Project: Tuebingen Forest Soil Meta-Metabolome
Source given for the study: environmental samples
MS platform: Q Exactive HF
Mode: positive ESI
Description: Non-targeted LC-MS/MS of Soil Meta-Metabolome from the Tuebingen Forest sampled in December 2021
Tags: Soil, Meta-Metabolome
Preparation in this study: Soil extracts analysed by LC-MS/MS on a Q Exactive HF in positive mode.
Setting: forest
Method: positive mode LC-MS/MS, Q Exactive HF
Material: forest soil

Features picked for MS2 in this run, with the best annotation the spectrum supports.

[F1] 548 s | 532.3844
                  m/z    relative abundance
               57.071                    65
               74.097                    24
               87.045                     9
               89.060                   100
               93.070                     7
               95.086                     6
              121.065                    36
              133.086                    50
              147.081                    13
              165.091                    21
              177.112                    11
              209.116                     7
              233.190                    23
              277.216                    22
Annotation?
Ion formula C28H54NO8+; adduct and structure open. Likely class: Benzene and substituted derivatives.
Peak formulas, by exact mass: m/z 277.216 C18H29O2+ | m/z 233.190 C16H25O+ | m/z 165.091 C10H13O2+ | m/z 147.081 C10H11O+ | m/z 121.065 C8H9O+ | m/z 95.086 C7H11+ | m/z 93.070 C7H9+ | m/z 87.045 C4H7O2+ | m/z 57.071 C4H9+

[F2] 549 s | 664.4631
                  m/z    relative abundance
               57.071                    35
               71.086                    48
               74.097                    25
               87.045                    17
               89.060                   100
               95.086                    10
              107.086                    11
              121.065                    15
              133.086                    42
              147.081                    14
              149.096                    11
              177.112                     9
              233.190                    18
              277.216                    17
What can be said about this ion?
Ion formula C34H66NO11+; adduct and structure open.
Peak formulas, by exact mass: m/z 277.216 C18H29O2+ | m/z 233.190 C16H25O+ | m/z 177.112 C8H17O4+ | m/z 149.096 C10H13O+ | m/z 147.081 C10H11O+ | m/z 121.065 C8H9O+ | m/z 107.086 C8H11+ | m/z 95.086 C7H11+ | m/z 89.060 C4H9O2+ | m/z 87.045 C4H7O2+ | m/z 71.086 C5H11+ | m/z 57.071 C4H9+

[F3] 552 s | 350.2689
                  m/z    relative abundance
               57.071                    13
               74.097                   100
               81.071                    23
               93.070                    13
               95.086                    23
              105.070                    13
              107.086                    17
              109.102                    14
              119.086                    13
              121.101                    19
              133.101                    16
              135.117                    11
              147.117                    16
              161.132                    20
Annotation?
Ion formula C21H36NO3+; adduct and structure open.
Peak formulas, by exact mass: m/z 161.132 C12H17+ | m/z 119.086 C9H11+ | m/z 109.102 C8H13+ | m/z 107.086 C8H11+ | m/z 105.070 C8H9+ | m/z 95.086 C7H11+ | m/z 93.070 C7H9+ | m/z 81.071 C6H9+ | m/z 57.071 C4H9+

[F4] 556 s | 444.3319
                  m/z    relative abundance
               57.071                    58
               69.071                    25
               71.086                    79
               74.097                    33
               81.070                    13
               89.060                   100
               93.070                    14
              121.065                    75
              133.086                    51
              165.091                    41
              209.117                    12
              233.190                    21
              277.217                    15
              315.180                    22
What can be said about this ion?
Ion formula C24H46NO6+; adduct and structure open.
Peak formulas, by exact mass: m/z 233.190 C16H25O+ | m/z 209.117 C12H17O3+ | m/z 165.091 C10H13O2+ | m/z 121.065 C8H9O+ | m/z 93.070 C7H9+ | m/z 81.070 C6H9+ | m/z 71.086 C5H11+ | m/z 69.071 C5H9+ | m/z 57.071 C4H9+

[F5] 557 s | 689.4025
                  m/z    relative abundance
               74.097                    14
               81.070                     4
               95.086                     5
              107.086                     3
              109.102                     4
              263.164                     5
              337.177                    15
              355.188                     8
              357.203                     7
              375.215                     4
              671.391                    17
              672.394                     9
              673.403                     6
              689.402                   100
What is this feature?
Likely formula C40H58O8 ([M+Na]+, ion C40H58NaO8+).
Peak formulas, by exact mass: m/z 689.402 C40H58NaO8+ precursor | m/z 671.391 C40H56NaO7+ (H2O lost) | m/z 375.215 C20H32NaO5+ | m/z 357.203 C20H30NaO4+ | m/z 355.188 C20H28NaO4+ | m/z 337.177 C20H26NaO3+ | m/z 263.164 C16H23O3+ | m/z 109.102 C8H13+ | m/z 107.086 C8H11+ | m/z 95.086 C7H11+ | m/z 81.070 C6H9+

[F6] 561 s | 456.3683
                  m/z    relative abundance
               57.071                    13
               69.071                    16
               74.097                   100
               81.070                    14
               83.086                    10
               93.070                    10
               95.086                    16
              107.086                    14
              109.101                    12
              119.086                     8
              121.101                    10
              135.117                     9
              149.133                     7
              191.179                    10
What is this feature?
Ion formula C26H50NO5+; adduct and structure open.
Peak formulas, by exact mass: m/z 191.179 C14H23+ | m/z 149.133 C11H17+ | m/z 119.086 C9H11+ | m/z 109.101 C8H13+ | m/z 107.086 C8H11+ | m/z 95.086 C7H11+ | m/z 93.070 C7H9+ | m/z 83.086 C6H11+ | m/z 81.070 C6H9+ | m/z 69.071 C5H9+ | m/z 57.071 C4H9+

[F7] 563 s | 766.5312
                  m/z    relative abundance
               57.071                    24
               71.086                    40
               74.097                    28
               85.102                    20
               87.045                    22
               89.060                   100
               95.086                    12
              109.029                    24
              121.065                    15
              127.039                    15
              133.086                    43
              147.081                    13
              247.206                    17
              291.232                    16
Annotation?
Ion formula C39H76NO13+; adduct and structure open. Likely class: Phenol ethers.
Peak formulas, by exact mass: m/z 291.232 C19H31O2+ | m/z 247.206 C17H27O+ | m/z 147.081 C10H11O+ | m/z 127.039 C6H7O3+ | m/z 121.065 C8H9O+ | m/z 109.029 C6H5O2+ | m/z 95.086 C7H11+ | m/z 89.060 C4H9O2+ | m/z 87.045 C4H7O2+ | m/z 85.102 C6H13+ | m/z 71.086 C5H11+ | m/z 57.071 C4H9+

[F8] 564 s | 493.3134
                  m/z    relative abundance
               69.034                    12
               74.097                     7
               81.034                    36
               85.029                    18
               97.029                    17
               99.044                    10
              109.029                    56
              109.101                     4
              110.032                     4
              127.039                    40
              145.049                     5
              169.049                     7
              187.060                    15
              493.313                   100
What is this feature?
Likely formula C26H46O7 ([M+Na]+, ion C26H46NaO7+). Another ion of the same compound would help confirm this.
Peak formulas, by exact mass: m/z 493.313 C26H46NaO7+ precursor | m/z 187.060 C8H11O5+ | m/z 169.049 C8H9O4+ | m/z 145.049 C6H9O4+ | m/z 127.039 C6H7O3+ | m/z 109.101 C8H13+ | m/z 109.029 C6H5O2+ | m/z 99.044 C5H7O2+ | m/z 97.029 C5H5O2+ | m/z 85.029 C4H5O2+ | m/z 81.034 C5H5O+ | m/z 69.034 C4H5O+

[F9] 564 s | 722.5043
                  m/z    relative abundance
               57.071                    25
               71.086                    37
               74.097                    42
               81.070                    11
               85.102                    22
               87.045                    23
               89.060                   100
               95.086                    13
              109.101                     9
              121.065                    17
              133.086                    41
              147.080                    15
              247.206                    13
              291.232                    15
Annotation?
Ion formula C37H72NO12+; adduct and structure open. Likely class: Phenol ethers.
Peak formulas, by exact mass: m/z 291.232 C19H31O2+ | m/z 247.206 C17H27O+ | m/z 147.080 C10H11O+ | m/z 121.065 C8H9O+ | m/z 109.101 C8H13+ | m/z 95.086 C7H11+ | m/z 89.060 C4H9O2+ | m/z 87.045 C4H7O2+ | m/z 85.102 C6H13+ | m/z 81.070 C6H9+ | m/z 71.086 C5H11+ | m/z 57.071 C4H9+

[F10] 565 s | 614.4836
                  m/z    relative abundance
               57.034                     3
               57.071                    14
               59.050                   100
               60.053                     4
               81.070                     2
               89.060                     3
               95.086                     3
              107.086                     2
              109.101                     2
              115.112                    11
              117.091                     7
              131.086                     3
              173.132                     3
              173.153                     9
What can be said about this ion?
Likely formula C31H64O10 ([M+NH4]+, ion C31H68NO10+). Likely class: Organooxygen compounds.
Peak formulas, by exact mass: m/z 173.153 C10H21O2+ | m/z 117.091 C6H13O2+ | m/z 115.112 C7H15O+ | m/z 59.050 C3H7O+ | m/z 57.071 C4H9+
Structure candidates for C31H64O10 [M+NH4]+, most likely first: CCCCOCC(C)OCC(C)OCC(C)OCC(C)OCC(C)OCC(C)OCC(C)OCC(C)OCC(C)O (0.46) | CCCCOC(C)COC(C)COC(C)COC(C)COC(C)COC(C)COC(C)COC(C)COC(C)CO (0.09) | none of these (0.45)

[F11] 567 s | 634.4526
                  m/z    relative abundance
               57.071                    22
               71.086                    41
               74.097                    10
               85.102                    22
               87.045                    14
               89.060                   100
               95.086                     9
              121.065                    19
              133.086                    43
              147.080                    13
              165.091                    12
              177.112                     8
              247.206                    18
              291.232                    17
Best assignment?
[M+NH4]+ of C33H60O10: Nonoxynol-9, CCCCCCCCCc1ccc(OCCOCCOCCOCCOCCOCCOCCOCCOCCO)cc1, or an isomer much like it.
Peak formulas, by exact mass: m/z 291.232 C19H31O2+ | m/z 247.206 C17H27O+ | m/z 177.112 C8H17O4+ | m/z 165.091 C10H13O2+ | m/z 147.080 C10H11O+ | m/z 121.065 C8H9O+ | m/z 95.086 C7H11+ | m/z 89.060 C4H9O2+ | m/z 87.045 C4H7O2+ | m/z 85.102 C6H13+ | m/z 71.086 C5H11+ | m/z 57.071 C4H9+
Structure candidates for C33H60O10 [M+NH4]+, most likely first: Nonoxynol-9, CCCCCCCCCc1ccc(OCCOCCOCCOCCOCCOCCOCCOCCOCCO)cc1 (0.47) | CCC(C)CC(C)(CC)c1ccc(OCCOCCOCCOCCOCCOCCOCCOCCOCCO)cc1 (0.07) | CCC(C)CCC(CC)c1ccc(OCCOCCOCCOCCOCCOCCOCCOCCOCCO)cc1 (0.05) | CCCCCCC(C)(C)c1ccc(OCCOCCOCCOCCOCCOCCOCCOCCOCCO)cc1 (0.04) | none of these (0.37)

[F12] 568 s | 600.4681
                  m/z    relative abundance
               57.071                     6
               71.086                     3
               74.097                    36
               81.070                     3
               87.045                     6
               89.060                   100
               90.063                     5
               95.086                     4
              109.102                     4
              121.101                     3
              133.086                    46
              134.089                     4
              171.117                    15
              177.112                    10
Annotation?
Ion formula C30H66NO10+; adduct and structure open. Likely class: Organooxygen compounds.
Peak formulas, by exact mass: m/z 177.112 C8H17O4+ | m/z 171.117 C13H15+ | m/z 95.086 C7H11+ | m/z 89.060 C4H9O2+ | m/z 87.045 C4H7O2+ | m/z 57.071 C4H9+

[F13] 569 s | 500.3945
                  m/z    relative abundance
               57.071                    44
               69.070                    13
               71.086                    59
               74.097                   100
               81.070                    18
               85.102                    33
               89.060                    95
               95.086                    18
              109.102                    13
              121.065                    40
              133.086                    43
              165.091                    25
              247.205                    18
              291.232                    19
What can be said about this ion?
Ion formula C28H54NO6+; adduct and structure open.
Peak formulas, by exact mass: m/z 247.205 C17H27O+ | m/z 165.091 C10H13O2+ | m/z 121.065 C8H9O+ | m/z 109.102 C8H13+ | m/z 95.086 C7H11+ | m/z 85.102 C6H13+ | m/z 81.070 C6H9+ | m/z 71.086 C5H11+ | m/z 69.070 C5H9+ | m/z 57.071 C4H9+

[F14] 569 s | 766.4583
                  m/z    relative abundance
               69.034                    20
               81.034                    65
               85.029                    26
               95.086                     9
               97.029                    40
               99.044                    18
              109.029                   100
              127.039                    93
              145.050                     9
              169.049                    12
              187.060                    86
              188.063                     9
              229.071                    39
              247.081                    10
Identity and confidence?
Likely formula C37H64O15 ([M+NH4]+, ion C37H68NO15+).
Peak formulas, by exact mass: m/z 247.081 C10H15O7+ | m/z 229.071 C10H13O6+ | m/z 187.060 C8H11O5+ | m/z 169.049 C8H9O4+ | m/z 145.050 C6H9O4+ | m/z 127.039 C6H7O3+ | m/z 109.029 C6H5O2+ | m/z 99.044 C5H7O2+ | m/z 97.029 C5H5O2+ | m/z 95.086 C7H11+ | m/z 85.029 C4H5O2+ | m/z 81.034 C5H5O+ | m/z 69.034 C4H5O+

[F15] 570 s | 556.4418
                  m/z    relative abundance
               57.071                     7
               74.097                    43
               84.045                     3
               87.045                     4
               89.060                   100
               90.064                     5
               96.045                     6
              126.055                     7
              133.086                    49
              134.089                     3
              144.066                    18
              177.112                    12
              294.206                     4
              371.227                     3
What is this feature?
Ion formula C28H62NO9+; adduct and structure open. Likely class: Organooxygen compounds.
Peak formulas, by exact mass: m/z 177.112 C8H17O4+ | m/z 89.060 C4H9O2+ | m/z 87.045 C4H7O2+ | m/z 57.071 C4H9+

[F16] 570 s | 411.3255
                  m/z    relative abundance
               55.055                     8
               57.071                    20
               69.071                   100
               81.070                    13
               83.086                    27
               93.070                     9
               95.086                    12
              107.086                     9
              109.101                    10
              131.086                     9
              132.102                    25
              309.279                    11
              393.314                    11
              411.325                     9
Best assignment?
Ion formula C28H43O2+; adduct and structure open. Likely class: Steroids and steroid derivatives.
Peak formulas, by exact mass: m/z 411.325 C28H43O2+ precursor | m/z 309.279 C20H37O2+ | m/z 131.086 C10H11+ | m/z 109.101 C8H13+ | m/z 107.086 C8H11+ | m/z 95.086 C7H11+ | m/z 93.070 C7H9+ | m/z 83.086 C6H11+ | m/z 81.070 C6H9+ | m/z 69.071 C5H9+ | m/z 57.071 C4H9+ | m/z 55.055 C4H7+

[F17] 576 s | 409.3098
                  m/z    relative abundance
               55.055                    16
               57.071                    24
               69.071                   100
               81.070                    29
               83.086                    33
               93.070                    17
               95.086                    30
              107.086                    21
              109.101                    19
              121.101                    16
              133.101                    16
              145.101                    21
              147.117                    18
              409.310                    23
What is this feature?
Ion formula C28H41O2+; adduct and structure open.
Peak formulas, by exact mass: m/z 409.310 C28H41O2+ precursor | m/z 109.101 C8H13+ | m/z 107.086 C8H11+ | m/z 95.086 C7H11+ | m/z 93.070 C7H9+ | m/z 83.086 C6H11+ | m/z 81.070 C6H9+ | m/z 69.071 C5H9+ | m/z 57.071 C4H9+ | m/z 55.055 C4H7+

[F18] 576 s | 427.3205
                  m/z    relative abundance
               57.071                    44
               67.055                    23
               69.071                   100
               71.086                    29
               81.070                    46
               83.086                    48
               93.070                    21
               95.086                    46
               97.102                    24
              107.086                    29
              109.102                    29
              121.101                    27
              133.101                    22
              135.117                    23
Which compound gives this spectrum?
Ion formula C28H43O3+; adduct and structure open. Likely class: Steroids and steroid derivatives.
Peak formulas, by exact mass: m/z 109.102 C8H13+ | m/z 107.086 C8H11+ | m/z 97.102 C7H13+ | m/z 95.086 C7H11+ | m/z 93.070 C7H9+ | m/z 83.086 C6H11+ | m/z 81.070 C6H9+ | m/z 71.086 C5H11+ | m/z 69.071 C5H9+ | m/z 67.055 C5H7+ | m/z 57.071 C4H9+

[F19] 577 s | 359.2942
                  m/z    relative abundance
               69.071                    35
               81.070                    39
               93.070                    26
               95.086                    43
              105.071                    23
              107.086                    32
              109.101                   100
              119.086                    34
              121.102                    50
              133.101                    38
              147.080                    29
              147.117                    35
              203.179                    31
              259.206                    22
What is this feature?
Ion formula C24H39O2+; adduct and structure open.
Peak formulas, by exact mass: m/z 259.206 C18H27O+ | m/z 203.179 C15H23+ | m/z 147.080 C10H11O+ | m/z 119.086 C9H11+ | m/z 109.101 C8H13+ | m/z 107.086 C8H11+ | m/z 105.071 C8H9+ | m/z 95.086 C7H11+ | m/z 93.070 C7H9+ | m/z 81.070 C6H9+ | m/z 69.071 C5H9+

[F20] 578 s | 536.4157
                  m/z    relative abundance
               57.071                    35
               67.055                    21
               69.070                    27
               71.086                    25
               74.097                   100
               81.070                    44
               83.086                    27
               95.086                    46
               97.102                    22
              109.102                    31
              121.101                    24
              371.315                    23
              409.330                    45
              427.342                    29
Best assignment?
Ion formula C28H58NO8+; adduct and structure open. Likely class: Glycerolipids.
Peak formulas, by exact mass: m/z 427.342 C25H47O5+ | m/z 371.315 C22H43O4+ | m/z 109.102 C8H13+ | m/z 97.102 C7H13+ | m/z 95.086 C7H11+ | m/z 83.086 C6H11+ | m/z 81.070 C6H9+ | m/z 71.086 C5H11+ | m/z 69.070 C5H9+ | m/z 67.055 C5H7+ | m/z 57.071 C4H9+
